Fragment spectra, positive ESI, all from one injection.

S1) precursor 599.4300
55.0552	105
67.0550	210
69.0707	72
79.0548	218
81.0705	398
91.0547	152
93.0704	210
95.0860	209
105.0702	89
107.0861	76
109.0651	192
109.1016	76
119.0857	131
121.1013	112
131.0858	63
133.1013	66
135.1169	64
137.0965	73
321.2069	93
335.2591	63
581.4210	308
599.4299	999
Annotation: Ion formula probably C37H59O6+. Confidence 0.56. Retention 13.2 min.
Fragment ions: 599.4299 = precursor; 581.4210 = C37H57O5+ loss of H2O; 335.2591 = C21H35O3+; 321.2069 = C19H29O4+; 137.0965 = C9H13O+; 135.1169 = C10H15+; 133.1013 = C10H13+; 131.0858 = C10H11+; 121.1013 = C9H13+; 119.0857 = C9H11+; 109.1016 = C8H13+; 109.0651 = C7H9O+; 107.0861 = C8H11+; 105.0702 = C8H9+; 95.0860 = C7H11+; 93.0704 = C7H9+; 91.0547 = C7H7+; 81.0705 = C6H9+; 79.0548 = C6H7+; 69.0707 = C5H9+; 67.0550 = C5H7+; 55.0552 = C4H7+

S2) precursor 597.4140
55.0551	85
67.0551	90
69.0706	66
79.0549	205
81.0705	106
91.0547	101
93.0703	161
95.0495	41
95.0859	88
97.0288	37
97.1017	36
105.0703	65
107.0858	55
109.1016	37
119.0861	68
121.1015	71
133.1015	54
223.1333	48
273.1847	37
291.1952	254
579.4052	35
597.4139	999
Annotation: Ion formula probably C37H57O6+. Confidence 0.81. Retention 13.0 min.
Fragment ions: 597.4139 = precursor; 579.4052 = C37H55O5+ loss of H2O; 291.1952 = C18H27O3+; 273.1847 = C18H25O2+; 223.1333 = C13H19O3+; 133.1015 = C10H13+; 121.1015 = C9H13+; 119.0861 = C9H11+; 109.1016 = C8H13+; 107.0858 = C8H11+; 105.0703 = C8H9+; 97.1017 = C7H13+; 97.0288 = C5H5O2+; 95.0859 = C7H11+; 95.0495 = C6H7O+; 93.0703 = C7H9+; 91.0547 = C7H7+; 81.0705 = C6H9+; 79.0549 = C6H7+; 69.0706 = C5H9+; 67.0551 = C5H7+; 55.0551 = C4H7+

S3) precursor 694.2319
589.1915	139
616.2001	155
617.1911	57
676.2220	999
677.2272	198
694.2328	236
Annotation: Not annotated. Retention 13.2 min.

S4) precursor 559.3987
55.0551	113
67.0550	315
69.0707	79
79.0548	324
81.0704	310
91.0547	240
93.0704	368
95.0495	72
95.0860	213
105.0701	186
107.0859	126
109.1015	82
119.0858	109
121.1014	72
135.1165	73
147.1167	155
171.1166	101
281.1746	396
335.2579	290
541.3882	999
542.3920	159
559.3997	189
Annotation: Ion formula probably C34H55O6+. Confidence 0.81. Retention 13.1 min.
Fragment ions: 559.3997 = precursor; 541.3882 = C34H53O5+ loss of H2O; 335.2579 = C21H35O3+; 281.1746 = C16H25O4+; 171.1166 = C13H15+; 147.1167 = C11H15+; 135.1165 = C10H15+; 121.1014 = C9H13+; 119.0858 = C9H11+; 109.1015 = C8H13+; 107.0859 = C8H11+; 105.0701 = C8H9+; 95.0860 = C7H11+; 95.0495 = C6H7O+; 93.0704 = C7H9+; 91.0547 = C7H7+; 81.0704 = C6H9+; 79.0548 = C6H7+; 69.0707 = C5H9+; 67.0550 = C5H7+; 55.0551 = C4H7+

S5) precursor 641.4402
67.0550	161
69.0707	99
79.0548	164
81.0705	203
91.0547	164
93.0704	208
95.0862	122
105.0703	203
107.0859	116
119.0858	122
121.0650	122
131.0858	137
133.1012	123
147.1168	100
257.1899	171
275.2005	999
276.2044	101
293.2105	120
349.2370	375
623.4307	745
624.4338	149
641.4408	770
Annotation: Ion formula probably C39H61O7+. Confidence 0.72. Retention 13.4 min.
Fragment ions: 641.4408 = precursor; 623.4307 = C39H59O6+ loss of H2O; 349.2370 = C21H33O4+; 275.2005 = C18H27O2+; 257.1899 = C18H25O+; 147.1168 = C11H15+; 133.1012 = C10H13+; 131.0858 = C10H11+; 121.0650 = C8H9O+; 119.0858 = C9H11+; 107.0859 = C8H11+; 105.0703 = C8H9+; 95.0862 = C7H11+; 93.0704 = C7H9+; 91.0547 = C7H7+; 81.0705 = C6H9+; 79.0548 = C6H7+; 69.0707 = C5H9+; 67.0550 = C5H7+

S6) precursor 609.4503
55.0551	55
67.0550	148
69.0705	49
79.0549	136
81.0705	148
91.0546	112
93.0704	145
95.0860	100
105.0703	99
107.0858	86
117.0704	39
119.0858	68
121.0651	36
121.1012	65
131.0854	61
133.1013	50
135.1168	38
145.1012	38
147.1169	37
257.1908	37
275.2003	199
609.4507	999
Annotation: Composition C39H61O5+; not identified further. Confidence 0.93. Retention 13.1 min.
Fragment ions: 609.4507 = precursor; 275.2003 = C18H27O2+; 257.1908 = C18H25O+; 147.1169 = C11H15+; 145.1012 = C11H13+; 135.1168 = C10H15+; 133.1013 = C10H13+; 131.0854 = C10H11+; 121.1012 = C9H13+; 121.0651 = C8H9O+; 119.0858 = C9H11+; 117.0704 = C9H9+; 107.0858 = C8H11+; 105.0703 = C8H9+; 95.0860 = C7H11+; 93.0704 = C7H9+; 91.0546 = C7H7+; 81.0705 = C6H9+; 79.0549 = C6H7+; 69.0705 = C5H9+; 67.0550 = C5H7+; 55.0551 = C4H7+

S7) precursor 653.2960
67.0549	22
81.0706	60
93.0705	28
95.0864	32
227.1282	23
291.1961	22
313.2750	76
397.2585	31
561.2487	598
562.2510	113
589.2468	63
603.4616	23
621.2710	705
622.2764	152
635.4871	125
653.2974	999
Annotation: Likely formula C37H40N4O7 ([M+H]+, ion C37H41N4O7+). Class: Tetrapyrroles and derivatives. Confidence 0.94. Retention 13.4 min.
Candidates for C37H40N4O7 [M+H]+, with the chance of each: 14% C=Cc1c2[nH]c(c1C)C=C1N=C(C(=C(O)C(=O)OC)C3=NC(=CC4=NC(=C2)C(C)=C4CC)C(C)=C3C(=O)OC)C(CCC(=O)OC)C1C; 9% C=Cc1c(C)c2cc3nc(c4c5nc(cc6[nH]c(cc1[nH]2)c(C)c6CC)C(C)=C5C(=O)OC4(OC)C(=O)OC)C(CCC(=O)OC)C3C; 8% C=CC1=C(C)C2=NC1=Cc1[nH]c(c(CC)c1C)C=C1N=C(C(C(=O)OC)=C1C)C(C(=O)OC)=C1N=C(C2=CO)C(C)C1CCC(=O)OC; 69% none of these
Fragment ions: 653.2974 = precursor; 621.2710 = C36H37N4O6+ loss of CH4O; 589.2468 = C35H33N4O5+ loss of C2H8O2; 561.2487 = C31H35N3O7+•; 95.0864 = C7H11+; 81.0706 = C6H9+

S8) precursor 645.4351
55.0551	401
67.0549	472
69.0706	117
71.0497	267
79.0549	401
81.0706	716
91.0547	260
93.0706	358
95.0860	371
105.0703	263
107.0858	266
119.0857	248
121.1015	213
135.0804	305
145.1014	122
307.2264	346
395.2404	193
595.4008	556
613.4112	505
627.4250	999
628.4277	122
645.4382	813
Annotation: Ion formula probably C38H61O8+. Confidence 0.70. Retention 12.9 min.
Fragment ions: 645.4382 = precursor; 627.4250 = C38H59O7+ loss of H2O; 613.4112 = C37H57O7+ loss of CH4O; 595.4008 = C37H55O6+ loss of CH6O2; 307.2264 = C19H31O3+; 145.1014 = C11H13+; 135.0804 = C9H11O+; 121.1015 = C9H13+; 119.0857 = C9H11+; 107.0858 = C8H11+; 105.0703 = C8H9+; 95.0860 = C7H11+; 93.0706 = C7H9+; 91.0547 = C7H7+; 81.0706 = C6H9+; 79.0549 = C6H7+; 71.0497 = C4H7O+; 69.0706 = C5H9+; 67.0549 = C5H7+; 55.0551 = C4H7+

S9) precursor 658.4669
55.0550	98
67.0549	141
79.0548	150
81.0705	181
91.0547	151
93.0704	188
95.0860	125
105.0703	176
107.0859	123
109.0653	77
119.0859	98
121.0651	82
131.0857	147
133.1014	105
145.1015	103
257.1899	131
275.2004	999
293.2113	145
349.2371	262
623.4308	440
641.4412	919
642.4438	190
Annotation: Likely formula C39H60O7 ([M+NH4]+, ion C39H64NO7+). Confidence 0.97. Retention 13.4 min.
Candidates for C39H60O7 [M+NH4]+, with the chance of each: 8% CCC=CCC1C(=O)C=CC1CCCCCCCC(=O)OCC(CO)OC(=O)CCCCCCCC1C=CC(=O)C1CC=CCC (in silico); 3% CCC=CCC1C(=O)C=CC1CCCCCCCC(=O)OCC(O)COC(=O)CCCCCCCC1C=CC(=O)C1CC=CCC (in silico); 89% none of these
Fragment ions: 641.4412 = C39H61O7+ loss of NH3; 623.4308 = C39H59O6+ loss of H2O + NH3; 349.2371 = C21H33O4+; 293.2113 = C18H29O3+; 275.2004 = C18H27O2+; 257.1899 = C18H25O+; 145.1015 = C11H13+; 133.1014 = C10H13+; 131.0857 = C10H11+; 121.0651 = C8H9O+; 119.0859 = C9H11+; 109.0653 = C7H9O+; 107.0859 = C8H11+; 105.0703 = C8H9+; 95.0860 = C7H11+; 93.0704 = C7H9+; 91.0547 = C7H7+; 81.0705 = C6H9+; 79.0548 = C6H7+; 67.0549 = C5H7+; 55.0550 = C4H7+

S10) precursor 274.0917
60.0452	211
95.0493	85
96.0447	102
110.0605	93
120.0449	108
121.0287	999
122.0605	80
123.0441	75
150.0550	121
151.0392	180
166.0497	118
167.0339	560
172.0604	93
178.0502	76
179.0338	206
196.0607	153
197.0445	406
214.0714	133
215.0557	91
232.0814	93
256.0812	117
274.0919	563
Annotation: Composition C11H16NO7+; not identified further. Class: Organooxygen compounds. Confidence 1.00. Retention 12.9 min.
Fragment ions: 274.0919 = precursor; 256.0812 = C11H14NO6+ loss of H2O; 232.0814 = C9H14NO6+ loss of C2H2O; 215.0557 = C9H11O6+ loss of C2H5NO; 214.0714 = C9H12NO5+ loss of C2H4O2; 197.0445 = C9H9O5+ loss of C2H7NO2; 196.0607 = C9H10NO4+ loss of C2H6O3; 179.0338 = C9H7O4+ loss of C2H9NO3; 178.0502 = C9H8NO3+ loss of C2H8O4; 172.0604 = C7H10NO4+; 167.0339 = C8H7O4+; 166.0497 = C8H8NO3+; 151.0392 = C8H7O3+; 150.0550 = C8H8NO2+; 123.0441 = C7H7O2+; 122.0605 = C7H8NO+; 121.0287 = C7H5O2+; 120.0449 = C7H6NO+; 110.0605 = C6H8NO+; 96.0447 = C5H6NO+; 95.0493 = C6H7O+; 60.0452 = C2H6NO+

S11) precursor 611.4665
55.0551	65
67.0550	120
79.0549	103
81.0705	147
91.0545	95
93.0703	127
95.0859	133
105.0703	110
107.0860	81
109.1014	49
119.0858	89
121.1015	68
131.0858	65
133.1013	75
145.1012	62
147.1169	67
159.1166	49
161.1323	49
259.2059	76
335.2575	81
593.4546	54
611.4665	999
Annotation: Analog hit: DG 36:6 | [M+H]+ | delta -2.0157 | -H2. That gives C39H62O5 ([M+H]+). Suggests two fewer hydrogens (one more ring or double bond). Treat the relationship as a lead only. Retention 13.4 min.
Fragment ions: 611.4665 = precursor; 259.2059 = C18H27O+; 161.1323 = C12H17+; 159.1166 = C12H15+; 147.1169 = C11H15+; 145.1012 = C11H13+; 133.1013 = C10H13+; 131.0858 = C10H11+; 121.1015 = C9H13+; 119.0858 = C9H11+; 109.1014 = C8H13+; 107.0860 = C8H11+; 105.0703 = C8H9+; 95.0859 = C7H11+; 93.0703 = C7H9+; 91.0545 = C7H7+; 81.0705 = C6H9+; 79.0549 = C6H7+; 67.0550 = C5H7+; 55.0551 = C4H7+

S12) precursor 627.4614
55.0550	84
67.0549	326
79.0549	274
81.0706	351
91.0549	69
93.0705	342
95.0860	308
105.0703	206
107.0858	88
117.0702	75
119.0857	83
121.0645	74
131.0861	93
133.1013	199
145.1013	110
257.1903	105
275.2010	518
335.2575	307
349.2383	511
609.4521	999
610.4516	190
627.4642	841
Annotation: Ion formula probably C39H63O6+. Confidence 0.76. Retention 13.2 min.
Fragment ions: 627.4642 = precursor; 609.4521 = C39H61O5+ loss of H2O; 349.2383 = C21H33O4+; 275.2010 = C18H27O2+; 257.1903 = C18H25O+; 145.1013 = C11H13+; 133.1013 = C10H13+; 131.0861 = C10H11+; 121.0645 = C8H9O+; 119.0857 = C9H11+; 117.0702 = C9H9+; 107.0858 = C8H11+; 105.0703 = C8H9+; 95.0860 = C7H11+; 93.0705 = C7H9+; 91.0549 = C7H7+; 81.0706 = C6H9+; 79.0549 = C6H7+; 67.0549 = C5H7+; 55.0550 = C4H7+

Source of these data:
Run type: pooled QC
Study: MetaboLights MTBLS1550 - GNPS Metabolomics analysis identifies metabolites associated with systemic acquired resistance in Arabidopsis
